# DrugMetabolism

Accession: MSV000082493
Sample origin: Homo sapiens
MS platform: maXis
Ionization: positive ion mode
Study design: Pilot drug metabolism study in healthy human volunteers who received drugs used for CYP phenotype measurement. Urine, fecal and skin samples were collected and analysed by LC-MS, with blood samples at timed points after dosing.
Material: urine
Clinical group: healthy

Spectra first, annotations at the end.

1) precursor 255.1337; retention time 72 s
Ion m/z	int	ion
132.063	7
148.108	45
155.051	9
163.123	12	C10H15N2+
174.980	9
175.121	100	C11H15N2+
176.105	20	C11H14NO+
176.125	12
191.123	9
192.100	6	C11H14NO2+
213.122	9	C10H17N2O3+
219.118	12
237.127	49
238.121	7
2) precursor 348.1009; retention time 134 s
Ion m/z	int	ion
101.058	4
135.052	5
152.069	23	C8H10NO2+
166.085	11	C9H12NO2+
167.094	26
184.096	6	C9H14NO3+
196.046	7
212.036	7	C9H10NO3S+
214.008	6
214.052	100	C9H12NO3S+
215.052	6
308.082	5
346.086	30
348.101	6	precursor
3) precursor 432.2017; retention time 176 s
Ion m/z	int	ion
167.083	100	C13H11+ (piece *C(c1ccccc1)c1ccccc1)
168.087	17
256.170	35	C17H22NO+
257.177	5
432.202	85	precursor
4) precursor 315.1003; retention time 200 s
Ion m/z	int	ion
85.024	8	C2H6NaO2+
105.029	12
149.057	100	C7H10NaO2+
150.063	7
157.050	6
166.030	6
255.110	9
255.156	21
256.161	5
264.098	5
267.097	5
281.113	8
297.123	5
315.100	39	precursor

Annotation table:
1 (255.1337): Composition C12H19N2O4+; not identified further. Another ion of the same compound would help confirm this.
2 (348.1009): C16H18N3O4S+; most likely C16H17N3O4S as [M+H]+. No structure assigned. Class: Benzimidazoles.
Chance of each structure for C16H17N3O4S [M+H]+: COc1c(CO)cnc(CS(=O)c2nc3ccc(O)cc3[nH]2)c1C (in silico), p=0.12; none of these, p=0.88
3 (432.2017): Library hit: Diphenhydramine N-glucuronide; C23H30NO7; [M]+; C[N+](C)(CCOC(c1ccccc1)c1ccccc1)C1OC(C(=O)O)C(O)C(O)C1O. Class: Organic oxygen compounds / Organooxygen compounds.
4 (315.1003): Composition C19H16NaO3+; not identified further. Another ion of the same compound would help confirm this.
